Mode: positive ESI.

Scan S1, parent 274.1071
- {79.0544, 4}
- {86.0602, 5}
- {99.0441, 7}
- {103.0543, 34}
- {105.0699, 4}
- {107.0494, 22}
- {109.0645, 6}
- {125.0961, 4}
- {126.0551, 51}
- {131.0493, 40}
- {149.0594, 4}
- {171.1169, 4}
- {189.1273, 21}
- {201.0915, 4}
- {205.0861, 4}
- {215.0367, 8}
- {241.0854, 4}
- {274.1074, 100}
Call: Composition C15H16NO4+; not identified further. Estimated probability 1.00. Retention 168 s.
Chance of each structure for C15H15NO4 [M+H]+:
- 0.17 Cc1cc(O)cc(=O)n1C(Cc1ccccc1)C(=O)O
- 0.16 Cc1c(O)c(=O)ccn1C(Cc1ccccc1)C(=O)O
- 0.67 none of these
Peak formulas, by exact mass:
- 274.1074 precursor
- 205.0861 C12H13O3+ (loss of C3H3NO)
- 201.0915 C13H13O2+ (loss of C2H3NO2)
- 171.1169 C13H15+
- 149.0594 C9H9O2+
- 131.0493 C9H7O+
- 126.0551 C6H8NO2+
- 109.0645 C7H9O+
- 107.0494 C7H7O+
- 105.0699 C8H9+
- 103.0543 C8H7+
- 99.0441 C5H7O2+
- 86.0602 C4H8NO+
- 79.0544 C6H7+

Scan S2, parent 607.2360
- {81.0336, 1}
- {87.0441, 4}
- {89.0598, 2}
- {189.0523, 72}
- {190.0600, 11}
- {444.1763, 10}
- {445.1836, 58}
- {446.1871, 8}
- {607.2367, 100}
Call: Ion C28H40NaO13+, likely [M+Na]+ of C28H40O13; structure open. Estimated probability 0.96. Retention 169 s.
Chance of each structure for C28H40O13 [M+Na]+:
- 0.45 COc1cc(CC(CO)C(CO)Cc2cc(OC)c(OC3OC(CO)C(O)C(O)C3O)c(OC)c2)cc(OC)c1O
- 0.04 COCC(Cc1cc(OC)c(O)c(OC)c1)C(COC1OC(CO)C(O)C(O)C1O)Cc1cc(O)c(O)c(OC)c1
- 0.03 COc1cc(CC(CO)C(COC2OC(CO)C(O)C(O)C2O)Cc2cc(OC)c(O)c(OC)c2)cc(OC)c1O
- 0.48 none of these
Peak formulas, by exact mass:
- 607.2367 precursor
- 445.1836 C22H30NaO8+
- 444.1763 C22H29NaO8+•
- 190.0600 C9H11NaO3+•
- 189.0523 C9H10NaO3+
- 87.0441 C4H7O2+

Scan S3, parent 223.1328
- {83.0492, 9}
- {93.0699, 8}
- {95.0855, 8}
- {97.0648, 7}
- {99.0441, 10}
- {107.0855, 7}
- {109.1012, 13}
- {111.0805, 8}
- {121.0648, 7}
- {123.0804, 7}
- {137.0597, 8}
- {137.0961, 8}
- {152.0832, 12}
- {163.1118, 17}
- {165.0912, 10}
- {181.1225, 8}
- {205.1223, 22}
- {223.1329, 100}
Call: Ion C13H19O3+, likely [M+H]+ of C13H18O3; structure open. Estimated probability 0.81. Retention 173 s.
Peak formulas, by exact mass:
- 223.1329 precursor
- 205.1223 C13H17O2+ (loss of H2O)
- 181.1225 C11H17O2+ (loss of C2H2O)
- 165.0912 C10H13O2+ (loss of C3H6O)
- 163.1118 C11H15O+ (loss of C2H4O2)
- 152.0832 C9H12O2+•
- 137.0961 C9H13O+ (loss of C4H6O2)
- 137.0597 C8H9O2+ (loss of C5H10O)
- 123.0804 C8H11O+
- 121.0648 C8H9O+
- 111.0805 C7H11O+
- 109.1012 C8H13+
- 107.0855 C8H11+
- 99.0441 C5H7O2+
- 97.0648 C6H9O+
- 95.0855 C7H11+
- 93.0699 C7H9+
- 83.0492 C5H7O+

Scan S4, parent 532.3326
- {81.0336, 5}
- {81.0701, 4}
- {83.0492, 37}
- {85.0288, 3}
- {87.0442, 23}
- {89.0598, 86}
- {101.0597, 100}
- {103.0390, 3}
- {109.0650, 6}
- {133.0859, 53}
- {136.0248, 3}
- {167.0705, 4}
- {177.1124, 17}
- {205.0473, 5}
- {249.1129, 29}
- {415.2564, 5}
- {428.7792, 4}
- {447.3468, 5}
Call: Ion C23H50NO12+, likely [M+NH4]+ of C23H46O12; structure open. Estimated probability 0.98. Retention 176 s.
Peak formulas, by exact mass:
- 249.1129 C14H17O4+
- 177.1124 C8H17O4+
- 133.0859 C6H13O3+
- 109.0650 C7H9O+
- 101.0597 C5H9O2+
- 89.0598 C4H9O2+
- 87.0442 C4H7O2+
- 83.0492 C5H7O+
- 81.0701 C6H9+
- 81.0336 C5H5O+

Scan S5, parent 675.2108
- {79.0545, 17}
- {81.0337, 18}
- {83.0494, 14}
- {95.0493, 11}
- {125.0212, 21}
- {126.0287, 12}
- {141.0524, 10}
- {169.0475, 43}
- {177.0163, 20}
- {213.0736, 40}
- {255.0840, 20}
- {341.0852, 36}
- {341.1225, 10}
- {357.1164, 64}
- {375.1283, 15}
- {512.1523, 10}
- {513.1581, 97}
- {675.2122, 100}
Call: Ion C27H40NaO18+, likely [M+Na]+ of C27H40O18; structure open. Estimated probability 0.98. Retention 178 s.
Peak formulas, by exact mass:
- 675.2122 precursor
- 513.1581 C21H30NaO13+
- 512.1523 C21H29NaO13+•
- 375.1283 C16H23O10+
- 357.1164 C14H22NaO9+
- 341.0852 C13H18NaO9+
- 255.0840 C10H16NaO6+
- 213.0736 C8H14NaO5+
- 177.0163 C7H6NaO4+
- 169.0475 C6H10NaO4+
- 141.0524 C5H10NaO3+
- 125.0212 C4H6NaO3+
- 95.0493 C6H7O+
- 83.0494 C5H7O+
- 81.0337 C5H5O+
- 79.0545 C6H7+

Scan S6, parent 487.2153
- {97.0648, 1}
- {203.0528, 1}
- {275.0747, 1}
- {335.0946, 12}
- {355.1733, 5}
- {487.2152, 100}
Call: Ion C21H36NaO11+, likely [M+Na]+ of C21H36O11; structure open. Estimated probability 0.99. Retention 178 s.
Peak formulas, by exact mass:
- 487.2152 precursor
- 355.1733 C16H28NaO7+
- 335.0946 C11H20NaO10+
- 275.0747 C9H16NaO8+
- 203.0528 C6H12NaO6+
- 97.0648 C6H9O+

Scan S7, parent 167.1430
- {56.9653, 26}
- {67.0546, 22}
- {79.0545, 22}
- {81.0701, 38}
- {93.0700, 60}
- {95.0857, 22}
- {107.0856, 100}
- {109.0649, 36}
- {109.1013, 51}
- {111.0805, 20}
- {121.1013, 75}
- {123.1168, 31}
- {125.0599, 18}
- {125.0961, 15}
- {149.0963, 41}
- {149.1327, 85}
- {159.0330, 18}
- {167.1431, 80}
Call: Composition C11H19O+; not identified further. Estimated probability 1.00. Retention 180 s.
Peak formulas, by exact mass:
- 167.1431 precursor
- 149.1327 C11H17+ (loss of H2O)
- 125.0961 C8H13O+ (loss of C3H6)
- 123.1168 C9H15+ (loss of C2H4O)
- 121.1013 C9H13+ (loss of C2H6O)
- 111.0805 C7H11O+ (loss of C4H8)
- 109.1013 C8H13+ (loss of C3H6O)
- 109.0649 C7H9O+ (loss of C4H10)
- 107.0856 C8H11+ (loss of C3H8O)
- 95.0857 C7H11+ (loss of C4H8O)
- 93.0700 C7H9+ (loss of C4H10O)
- 81.0701 C6H9+ (loss of C5H10O)
- 79.0545 C6H7+ (loss of C5H12O)
- 67.0546 C5H7+

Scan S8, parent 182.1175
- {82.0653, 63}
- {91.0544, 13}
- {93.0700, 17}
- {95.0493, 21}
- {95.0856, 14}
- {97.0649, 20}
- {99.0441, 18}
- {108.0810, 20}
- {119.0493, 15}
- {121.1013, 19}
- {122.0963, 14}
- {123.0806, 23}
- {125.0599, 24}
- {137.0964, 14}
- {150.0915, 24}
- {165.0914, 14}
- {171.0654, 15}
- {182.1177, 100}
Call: Composition C10H16NO2+; not identified further. Estimated probability 1.00. Retention 185 s.
Peak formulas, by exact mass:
- 182.1177 precursor
- 165.0914 C10H13O2+ (loss of NH3)
- 150.0915 C9H12NO+ (loss of CH4O)
- 137.0964 C9H13O+ (loss of CH3NO)
- 125.0599 C7H9O2+ (loss of C3H7N)
- 123.0806 C8H11O+ (loss of C2H5NO)
- 122.0963 C8H12N+ (loss of C2H4O2)
- 121.1013 C9H13+ (loss of CH3NO2)
- 119.0493 C8H7O+ (loss of C2H9NO)
- 108.0810 C7H10N+ (loss of C3H6O2)
- 99.0441 C5H7O2+ (loss of C5H9N)
- 97.0649 C6H9O+ (loss of C4H7NO)
- 95.0856 C7H11+ (loss of C3H5NO2)
- 95.0493 C6H7O+ (loss of C4H9NO)
- 93.0700 C7H9+ (loss of C3H7NO2)
- 91.0544 C7H7+ (loss of C3H9NO2)
- 82.0653 C5H8N+

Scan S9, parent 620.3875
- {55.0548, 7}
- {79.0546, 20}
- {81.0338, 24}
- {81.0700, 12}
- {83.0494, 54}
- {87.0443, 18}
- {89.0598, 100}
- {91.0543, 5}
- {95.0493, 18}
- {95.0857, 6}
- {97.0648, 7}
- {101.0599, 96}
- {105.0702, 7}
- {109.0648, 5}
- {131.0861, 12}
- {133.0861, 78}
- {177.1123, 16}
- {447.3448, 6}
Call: Ion C27H58NO14+, likely [M+NH4]+ of C27H54O14; structure open. Estimated probability 0.91. Retention 185 s.
Chance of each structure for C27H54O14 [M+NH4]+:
- 0.51 CCOC(=O)CCOCCOCCOCCOCCOCCOCCOCCOCCOCCOCCOCCO
- 0.03 CCC(=O)OCCOCCOCCOCCOCCOCCOCCOCCOCCOCCOCCOCCO (in silico)
- 0.46 none of these
Peak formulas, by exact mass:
- 177.1123 C8H17O4+
- 133.0861 C6H13O3+
- 131.0861 C10H11+
- 109.0648 C7H9O+
- 105.0702 C8H9+
- 101.0599 C5H9O2+
- 97.0648 C6H9O+
- 95.0857 C7H11+
- 95.0493 C6H7O+
- 91.0543 C7H7+
- 89.0598 C4H9O2+
- 87.0443 C4H7O2+
- 83.0494 C5H7O+
- 81.0700 C6H9+
- 81.0338 C5H5O+
- 79.0546 C6H7+
- 55.0548 C4H7+

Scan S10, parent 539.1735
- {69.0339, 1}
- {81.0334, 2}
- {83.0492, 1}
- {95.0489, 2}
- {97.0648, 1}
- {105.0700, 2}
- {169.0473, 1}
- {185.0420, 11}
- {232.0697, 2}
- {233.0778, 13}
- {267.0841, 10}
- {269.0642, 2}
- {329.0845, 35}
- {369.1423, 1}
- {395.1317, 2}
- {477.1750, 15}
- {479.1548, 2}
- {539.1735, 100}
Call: Ion C23H32NaO13+, likely [M+Na]+ of C23H32O13; structure open. Class: Saccharolipids. Estimated probability 0.97. Retention 190 s.
Chance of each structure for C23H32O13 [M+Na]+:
- 0.44 COc1cc(C=CCO)cc(OC)c1OC1OC(COC(=O)CC(C)(O)CC(=O)O)C(O)C(O)C1O
- 0.05 COC(=O)CCc1ccc(OC)cc1OC1OC(COC(=O)CC(C)(O)CC(=O)O)C(O)C(O)C1O
- 0.51 none of these
Peak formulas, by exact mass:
- 539.1735 precursor
- 477.1750 C22H30NaO10+ (loss of CH2O3)
- 395.1317 C17H24NaO9+
- 329.0845 C12H18NaO9+
- 269.0642 C10H14NaO7+
- 267.0841 C11H16NaO6+
- 233.0778 C11H14NaO4+
- 185.0420 C6H10NaO5+
- 169.0473 C6H10NaO4+
- 105.0700 C8H9+
- 97.0648 C6H9O+
- 95.0489 C6H7O+
- 81.0334 C5H5O+

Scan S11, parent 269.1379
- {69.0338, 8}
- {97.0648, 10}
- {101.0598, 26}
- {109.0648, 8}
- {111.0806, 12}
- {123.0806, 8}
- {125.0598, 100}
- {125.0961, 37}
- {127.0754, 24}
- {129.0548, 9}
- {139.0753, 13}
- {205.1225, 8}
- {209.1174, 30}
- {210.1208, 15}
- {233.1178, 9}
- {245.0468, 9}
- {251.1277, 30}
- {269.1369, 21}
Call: Composition C14H21O5+; not identified further. Estimated probability 0.93. Retention 190 s.
Peak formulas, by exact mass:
- 269.1369 precursor
- 251.1277 C14H19O4+ (loss of H2O)
- 233.1178 C14H17O3+ (loss of 2 H2O)
- 209.1174 C12H17O3+ (loss of C2H4O2)
- 205.1225 C13H17O2+ (loss of CH2O2 + H2O)
- 139.0753 C8H11O2+
- 129.0548 C6H9O3+
- 127.0754 C7H11O2+
- 125.0961 C8H13O+
- 125.0598 C7H9O2+
- 123.0806 C8H11O+
- 111.0806 C7H11O+
- 109.0648 C7H9O+
- 101.0598 C5H9O2+
- 97.0648 C6H9O+
- 69.0338 C4H5O+

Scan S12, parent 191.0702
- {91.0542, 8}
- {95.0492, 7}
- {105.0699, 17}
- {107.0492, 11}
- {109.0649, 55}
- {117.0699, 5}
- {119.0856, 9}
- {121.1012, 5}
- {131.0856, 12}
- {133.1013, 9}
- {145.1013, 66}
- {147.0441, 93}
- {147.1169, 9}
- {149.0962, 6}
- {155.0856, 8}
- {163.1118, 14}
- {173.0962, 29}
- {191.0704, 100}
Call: Composition C11H11O3+; not identified further. Estimated probability 1.00. Retention 199 s.
Peak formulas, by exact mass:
- 191.0704 precursor
- 147.0441 C9H7O2+ (loss of C2H4O)
- 119.0856 C9H11+ (loss of C2O3)
- 117.0699 C9H9+ (loss of C2H2O3)
- 109.0649 C7H9O+ (loss of C4H2O2)
- 107.0492 C7H7O+ (loss of C4H4O2)
- 105.0699 C8H9+ (loss of C3H2O3)
- 95.0492 C6H7O+ (loss of C5H4O2)
- 91.0542 C7H7+

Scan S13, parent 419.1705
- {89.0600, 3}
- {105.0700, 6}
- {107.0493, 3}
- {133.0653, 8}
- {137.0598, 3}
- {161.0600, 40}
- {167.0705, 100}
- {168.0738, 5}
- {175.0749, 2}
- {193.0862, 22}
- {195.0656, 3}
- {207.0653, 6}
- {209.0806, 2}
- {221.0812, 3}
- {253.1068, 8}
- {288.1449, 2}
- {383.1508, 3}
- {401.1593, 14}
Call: Ion C22H27O8+, likely [M+H]+ of C22H26O8; structure open. Class: Furanoid lignans. Estimated probability 0.96. Retention 202 s.
Chance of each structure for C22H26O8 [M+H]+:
- 0.11 3,4-bis[(4-hydroxy-3,5-dimethoxyphenyl)methyl]oxolan-2-one, COc1cc(CC2COC(=O)C2Cc2cc(OC)c(O)c(OC)c2)cc(OC)c1O (in silico)
- 0.89 none of these
Peak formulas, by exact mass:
- 401.1593 C22H25O7+ (loss of H2O)
- 253.1068 C13H17O5+
- 207.0653 C11H11O4+
- 193.0862 C11H13O3+
- 167.0705 C9H11O3+
- 161.0600 C10H9O2+
- 133.0653 C9H9O+
- 105.0700 C8H9+

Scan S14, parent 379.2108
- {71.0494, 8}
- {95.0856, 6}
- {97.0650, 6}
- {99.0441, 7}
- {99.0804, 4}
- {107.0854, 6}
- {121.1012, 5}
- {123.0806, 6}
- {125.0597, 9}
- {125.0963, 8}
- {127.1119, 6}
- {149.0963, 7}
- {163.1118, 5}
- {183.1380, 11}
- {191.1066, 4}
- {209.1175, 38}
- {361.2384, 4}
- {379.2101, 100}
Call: Formula only (level 4): ion C21H31O6+; adduct uncertain. Retention 215 s.
Peak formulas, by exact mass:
- 379.2101 precursor
- 209.1175 C12H17O3+
- 191.1066 C12H15O2+
- 183.1380 C11H19O2+
- 163.1118 C11H15O+
- 149.0963 C10H13O+
- 127.1119 C8H15O+
- 125.0963 C8H13O+
- 125.0597 C7H9O2+
- 123.0806 C8H11O+
- 121.1012 C9H13+
- 107.0854 C8H11+
- 99.0804 C6H11O+
- 99.0441 C5H7O2+
- 97.0650 C6H9O+
- 95.0856 C7H11+
- 71.0494 C4H7O+

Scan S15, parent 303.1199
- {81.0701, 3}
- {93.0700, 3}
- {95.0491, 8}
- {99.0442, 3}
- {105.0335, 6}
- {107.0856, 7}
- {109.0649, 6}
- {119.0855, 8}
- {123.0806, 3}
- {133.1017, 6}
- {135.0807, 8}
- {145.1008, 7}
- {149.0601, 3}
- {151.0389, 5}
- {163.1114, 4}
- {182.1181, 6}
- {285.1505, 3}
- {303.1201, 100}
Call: Ion C15H20NaO5+, likely [M+Na]+ of C15H20O5; structure open. Estimated probability 1.00. Retention 231 s.
Chance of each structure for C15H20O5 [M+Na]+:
- 0.39 Phaseic acid, CC(C=CC1(O)C2(C)COC1(C)CC(=O)C2)=CC(=O)O
- 0.05 CC(C=CC12OCC1(O)CC(=O)CC2(C)C)=CC(=O)O
- 0.03 CC1=CC2OC3C(O)C(O)C(C)(C2(C=O)CC1)C31CO1
- 0.53 none of these
Peak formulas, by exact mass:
- 303.1201 precursor
- 163.1114 C11H15O+
- 151.0389 C8H7O3+
- 149.0601 C9H9O2+
- 145.1008 C11H13+
- 135.0807 C9H11O+
- 133.1017 C10H13+
- 123.0806 C8H11O+
- 119.0855 C9H11+
- 109.0649 C7H9O+
- 107.0856 C8H11+
- 105.0335 C7H5O+
- 99.0442 C5H7O2+
- 95.0491 C6H7O+
- 93.0700 C7H9+
- 81.0701 C6H9+

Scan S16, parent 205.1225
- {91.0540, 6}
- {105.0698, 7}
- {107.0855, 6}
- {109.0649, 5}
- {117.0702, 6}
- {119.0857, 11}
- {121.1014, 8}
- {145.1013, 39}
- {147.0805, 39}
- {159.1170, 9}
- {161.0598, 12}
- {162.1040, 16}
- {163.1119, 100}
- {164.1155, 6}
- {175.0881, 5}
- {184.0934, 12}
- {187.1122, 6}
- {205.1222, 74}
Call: Tentative composition C13H17O2+. Estimated probability 0.63. Retention 233 s.
Peak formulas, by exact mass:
- 205.1222 precursor
- 187.1122 C13H15O+ (loss of H2O)
- 163.1119 C11H15O+ (loss of C2H2O)
- 162.1040 C11H14O+•
- 161.0598 C10H9O2+ (loss of C3H8)
- 159.1170 C12H15+ (loss of CH2O2)
- 147.0805 C10H11O+ (loss of C3H6O)
- 145.1013 C11H13+ (loss of C2H4O2)
- 121.1014 C9H13+ (loss of C4H4O2)
- 119.0857 C9H11+ (loss of C4H6O2)
- 117.0702 C9H9+ (loss of C4H8O2)
- 109.0649 C7H9O+ (loss of C6H8O)
- 107.0855 C8H11+ (loss of C5H6O2)
- 105.0698 C8H9+
- 91.0540 C7H7+

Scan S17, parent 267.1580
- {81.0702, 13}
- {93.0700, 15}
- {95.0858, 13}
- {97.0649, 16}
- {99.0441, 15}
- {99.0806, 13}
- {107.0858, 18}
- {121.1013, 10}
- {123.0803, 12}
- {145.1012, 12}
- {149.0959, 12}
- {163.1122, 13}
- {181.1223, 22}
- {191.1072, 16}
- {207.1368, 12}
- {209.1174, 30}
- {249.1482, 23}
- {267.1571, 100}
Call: Not annotated. Retention 235 s.

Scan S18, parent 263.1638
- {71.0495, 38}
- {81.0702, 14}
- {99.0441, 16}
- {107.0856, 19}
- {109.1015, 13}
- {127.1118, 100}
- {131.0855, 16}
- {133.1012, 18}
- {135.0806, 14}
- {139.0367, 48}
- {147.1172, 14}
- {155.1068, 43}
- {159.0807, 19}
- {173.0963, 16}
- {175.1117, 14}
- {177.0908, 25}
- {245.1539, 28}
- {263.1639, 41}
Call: Composition C16H23O3+; not identified further. Estimated probability 1.00. Retention 239 s.
Peak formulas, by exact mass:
- 263.1639 precursor
- 245.1539 C16H21O2+ (loss of H2O)
- 177.0908 C11H13O2+ (loss of C5H10O)
- 175.1117 C12H15O+ (loss of C4H8O2)
- 173.0963 C12H13O+ (loss of C4H10O2)
- 159.0807 C11H11O+
- 155.1068 C9H15O2+
- 147.1172 C11H15+
- 135.0806 C9H11O+
- 133.1012 C10H13+
- 131.0855 C10H11+
- 127.1118 C8H15O+
- 109.1015 C8H13+
- 107.0856 C8H11+
- 99.0441 C5H7O2+
- 81.0702 C6H9+
- 71.0495 C4H7O+

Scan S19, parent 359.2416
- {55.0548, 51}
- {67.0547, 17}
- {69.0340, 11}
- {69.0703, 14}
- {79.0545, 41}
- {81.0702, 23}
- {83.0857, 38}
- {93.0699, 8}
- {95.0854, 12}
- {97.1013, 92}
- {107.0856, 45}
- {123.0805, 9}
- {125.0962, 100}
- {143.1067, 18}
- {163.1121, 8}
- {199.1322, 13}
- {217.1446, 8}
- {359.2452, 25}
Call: Level 3: related to the [M+H]+ ion of Bonactin, CCC(O)CC1CCC(C(C)C(=O)OC(C)CC2CCC(C(C)C(=O)O)O2)O1, with -C2H2O (-42.0106 Da). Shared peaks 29, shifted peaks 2. So [M+H]+ of C19H34O6. The link is tentative. Retention 251 s.
Peak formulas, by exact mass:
- 359.2452 precursor
- 199.1322 C11H19O3+
- 163.1121 C11H15O+
- 143.1067 C8H15O2+
- 125.0962 C8H13O+
- 123.0805 C8H11O+
- 107.0856 C8H11+
- 97.1013 C7H13+
- 95.0854 C7H11+
- 93.0699 C7H9+
- 83.0857 C6H11+
- 81.0702 C6H9+
- 79.0545 C6H7+
- 69.0703 C5H9+
- 69.0340 C4H5O+
- 67.0547 C5H7+
- 55.0548 C4H7+

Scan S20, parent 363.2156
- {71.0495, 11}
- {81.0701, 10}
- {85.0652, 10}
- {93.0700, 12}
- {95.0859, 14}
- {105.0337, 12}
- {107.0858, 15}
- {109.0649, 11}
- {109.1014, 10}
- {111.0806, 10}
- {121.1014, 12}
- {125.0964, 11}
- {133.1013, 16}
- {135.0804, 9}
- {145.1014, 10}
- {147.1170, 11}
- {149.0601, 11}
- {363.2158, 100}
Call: Tentative composition C21H31O5+. Estimated probability 0.72. Retention 252 s.
Peak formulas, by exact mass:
- 363.2158 precursor
- 149.0601 C9H9O2+
- 147.1170 C11H15+
- 145.1014 C11H13+
- 135.0804 C9H11O+
- 133.1013 C10H13+
- 125.0964 C8H13O+
- 121.1014 C9H13+
- 111.0806 C7H11O+
- 109.1014 C8H13+
- 109.0649 C7H9O+
- 107.0858 C8H11+
- 105.0337 C7H5O+
- 95.0859 C7H11+
- 93.0700 C7H9+
- 85.0652 C5H9O+
- 81.0701 C6H9+
- 71.0495 C4H7O+

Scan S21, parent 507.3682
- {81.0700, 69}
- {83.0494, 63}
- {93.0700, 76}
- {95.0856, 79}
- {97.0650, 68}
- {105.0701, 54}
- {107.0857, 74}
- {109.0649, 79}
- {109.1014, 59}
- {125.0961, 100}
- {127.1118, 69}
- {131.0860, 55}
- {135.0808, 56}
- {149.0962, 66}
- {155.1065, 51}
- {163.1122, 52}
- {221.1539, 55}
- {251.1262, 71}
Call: Composition C30H51O6+; not identified further. Class: Prenol lipids. Estimated probability 0.93. Retention 264 s.
Peak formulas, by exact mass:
- 221.1539 C14H21O2+
- 163.1122 C11H15O+
- 155.1065 C9H15O2+
- 149.0962 C10H13O+
- 135.0808 C9H11O+
- 131.0860 C10H11+
- 127.1118 C8H15O+
- 125.0961 C8H13O+
- 109.1014 C8H13+
- 109.0649 C7H9O+
- 107.0857 C8H11+
- 105.0701 C8H9+
- 97.0650 C6H9O+
- 95.0856 C7H11+
- 93.0700 C7H9+
- 83.0494 C5H7O+
- 81.0700 C6H9+

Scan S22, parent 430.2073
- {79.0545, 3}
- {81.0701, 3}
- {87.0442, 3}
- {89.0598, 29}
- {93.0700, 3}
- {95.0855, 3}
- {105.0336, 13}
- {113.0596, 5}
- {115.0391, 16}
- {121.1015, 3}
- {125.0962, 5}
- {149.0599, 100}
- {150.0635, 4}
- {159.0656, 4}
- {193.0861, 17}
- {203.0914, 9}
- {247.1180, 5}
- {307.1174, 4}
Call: Ion C20H32NO9+, likely [M+NH4]+ of C20H28O9; structure open. Class: Benzene and substituted derivatives. Estimated probability 0.94. Retention 270 s.
Chance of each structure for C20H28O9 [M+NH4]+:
- 0.11 O=C(CCCC(=O)OCCOCCOC(=O)c1ccccc1)OCCOCCO (in silico)
- 0.89 none of these
Peak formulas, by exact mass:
- 247.1180 C11H19O6+
- 203.0914 C9H15O5+
- 193.0861 C11H13O3+
- 149.0599 C9H9O2+
- 125.0962 C8H13O+
- 115.0391 C5H7O3+
- 113.0596 C6H9O2+
- 105.0336 C7H5O+
- 89.0598 C4H9O2+

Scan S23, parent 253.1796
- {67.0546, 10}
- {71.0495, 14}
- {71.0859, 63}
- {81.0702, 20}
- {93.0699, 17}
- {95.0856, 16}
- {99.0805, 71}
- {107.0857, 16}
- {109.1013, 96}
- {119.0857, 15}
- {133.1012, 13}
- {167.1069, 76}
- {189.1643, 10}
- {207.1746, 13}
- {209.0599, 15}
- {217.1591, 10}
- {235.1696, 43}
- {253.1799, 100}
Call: Composition C15H25O3+; not identified further. Estimated probability 1.00. Retention 272 s.
Peak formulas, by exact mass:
- 253.1799 precursor
- 235.1696 C15H23O2+ (loss of H2O)
- 217.1591 C15H21O+ (loss of 2 H2O)
- 207.1746 C14H23O+ (loss of CH2O2)
- 189.1643 C14H21+ (loss of CH2O2 + H2O)
- 167.1069 C10H15O2+ (loss of C5H10O)
- 133.1012 C10H13+
- 119.0857 C9H11+
- 109.1013 C8H13+
- 107.0857 C8H11+
- 99.0805 C6H11O+
- 95.0856 C7H11+
- 93.0699 C7H9+
- 81.0702 C6H9+
- 71.0859 C5H11+
- 71.0495 C4H7O+
- 67.0546 C5H7+

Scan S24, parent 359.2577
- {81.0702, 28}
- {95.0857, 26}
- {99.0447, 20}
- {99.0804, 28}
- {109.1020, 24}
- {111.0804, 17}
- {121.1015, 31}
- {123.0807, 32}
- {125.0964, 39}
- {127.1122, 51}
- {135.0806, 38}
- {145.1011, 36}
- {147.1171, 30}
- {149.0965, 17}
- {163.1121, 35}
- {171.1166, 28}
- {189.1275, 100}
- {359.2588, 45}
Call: Tentative composition C23H35O3+. Estimated probability 0.78. Retention 283 s.
Peak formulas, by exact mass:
- 359.2588 precursor
- 189.1275 C13H17O+
- 171.1166 C13H15+
- 163.1121 C11H15O+
- 149.0965 C10H13O+
- 147.1171 C11H15+
- 145.1011 C11H13+
- 135.0806 C9H11O+
- 127.1122 C8H15O+
- 125.0964 C8H13O+
- 123.0807 C8H11O+
- 121.1015 C9H13+
- 111.0804 C7H11O+
- 109.1020 C8H13+
- 99.0804 C6H11O+
- 99.0447 C5H7O2+
- 95.0857 C7H11+
- 81.0702 C6H9+

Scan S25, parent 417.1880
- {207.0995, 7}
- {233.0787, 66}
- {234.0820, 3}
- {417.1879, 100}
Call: Ion C21H30NaO7+, likely [M+Na]+ of C21H30O7; structure open. Estimated probability 0.94. Retention 285 s.
Peak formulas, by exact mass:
- 417.1879 precursor
- 233.0787 C11H14NaO4+
- 207.0995 C10H16NaO3+

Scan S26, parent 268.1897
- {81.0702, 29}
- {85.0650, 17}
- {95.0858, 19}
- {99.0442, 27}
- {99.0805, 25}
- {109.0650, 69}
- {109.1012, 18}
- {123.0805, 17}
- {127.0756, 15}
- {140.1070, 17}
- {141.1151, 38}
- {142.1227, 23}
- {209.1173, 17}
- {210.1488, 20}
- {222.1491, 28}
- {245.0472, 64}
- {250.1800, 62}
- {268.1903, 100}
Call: Composition C15H26NO3+; not identified further. Estimated probability 0.96. Retention 287 s.
Peak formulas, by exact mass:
- 268.1903 precursor
- 250.1800 C15H24NO2+ (loss of H2O)
- 222.1491 C13H20NO2+ (loss of C2H6O)
- 210.1488 C12H20NO2+ (loss of C3H6O)
- 209.1173 C12H17O3+ (loss of C3H9N)
- 142.1227 C8H16NO+
- 140.1070 C8H14NO+
- 127.0756 C7H11O2+
- 123.0805 C8H11O+
- 109.1012 C8H13+
- 109.0650 C7H9O+
- 99.0805 C6H11O+
- 99.0442 C5H7O2+
- 95.0858 C7H11+
- 85.0650 C5H9O+
- 81.0702 C6H9+

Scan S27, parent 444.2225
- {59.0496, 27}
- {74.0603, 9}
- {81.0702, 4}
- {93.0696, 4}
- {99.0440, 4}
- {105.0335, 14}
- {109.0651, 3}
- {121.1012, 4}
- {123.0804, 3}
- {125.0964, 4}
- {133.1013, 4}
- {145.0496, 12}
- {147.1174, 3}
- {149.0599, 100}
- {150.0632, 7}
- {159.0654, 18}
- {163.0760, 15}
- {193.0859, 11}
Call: Ion C21H34NO9+, likely [M+NH4]+ of C21H30O9; structure open. Class: Benzene and substituted derivatives. Estimated probability 0.94. Retention 287 s.
Peak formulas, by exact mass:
- 193.0859 C11H13O3+
- 163.0760 C10H11O2+
- 159.0654 C7H11O4+
- 149.0599 C9H9O2+
- 145.0496 C6H9O4+
- 125.0964 C8H13O+
- 105.0335 C7H5O+
- 93.0696 C7H9+
- 59.0496 C3H7O+

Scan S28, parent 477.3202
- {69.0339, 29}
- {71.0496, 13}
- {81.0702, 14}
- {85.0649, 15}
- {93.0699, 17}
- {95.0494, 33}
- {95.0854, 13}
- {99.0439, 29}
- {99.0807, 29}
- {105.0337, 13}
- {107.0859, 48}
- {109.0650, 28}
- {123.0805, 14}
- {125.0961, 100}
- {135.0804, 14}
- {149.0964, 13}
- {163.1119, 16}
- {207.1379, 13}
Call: Composition C28H45O6+; not identified further. Estimated probability 0.95. Retention 293 s.
Peak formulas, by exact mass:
- 207.1379 C13H19O2+
- 163.1119 C11H15O+
- 149.0964 C10H13O+
- 135.0804 C9H11O+
- 125.0961 C8H13O+
- 123.0805 C8H11O+
- 109.0650 C7H9O+
- 107.0859 C8H11+
- 105.0337 C7H5O+
- 99.0807 C6H11O+
- 99.0439 C5H7O2+
- 95.0854 C7H11+
- 95.0494 C6H7O+
- 93.0699 C7H9+
- 85.0649 C5H9O+
- 81.0702 C6H9+
- 71.0496 C4H7O+
- 69.0339 C4H5O+

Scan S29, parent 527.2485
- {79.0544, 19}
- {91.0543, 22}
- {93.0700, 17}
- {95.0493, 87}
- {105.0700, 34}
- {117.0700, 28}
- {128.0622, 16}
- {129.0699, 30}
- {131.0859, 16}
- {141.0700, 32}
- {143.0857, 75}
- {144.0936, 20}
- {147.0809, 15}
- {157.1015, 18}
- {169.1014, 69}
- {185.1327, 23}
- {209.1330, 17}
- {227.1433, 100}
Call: Composition C26H39O11+; not identified further. Estimated probability 0.98. Retention 299 s.
Peak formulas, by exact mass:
- 227.1433 C16H19O+
- 209.1330 C16H17+
- 185.1327 C14H17+
- 169.1014 C13H13+
- 157.1015 C12H13+
- 147.0809 C10H11O+
- 144.0936 C11H12+•
- 143.0857 C11H11+
- 141.0700 C11H9+
- 131.0859 C10H11+
- 129.0699 C10H9+
- 128.0622 C10H8+•
- 117.0700 C9H9+
- 105.0700 C8H9+
- 95.0493 C6H7O+
- 93.0700 C7H9+
- 91.0543 C7H7+
- 79.0544 C6H7+

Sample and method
Instrument: Q Exactive
Method: C18 RP-UHPLC Q Exactive positive
Run type: blank
Dataset: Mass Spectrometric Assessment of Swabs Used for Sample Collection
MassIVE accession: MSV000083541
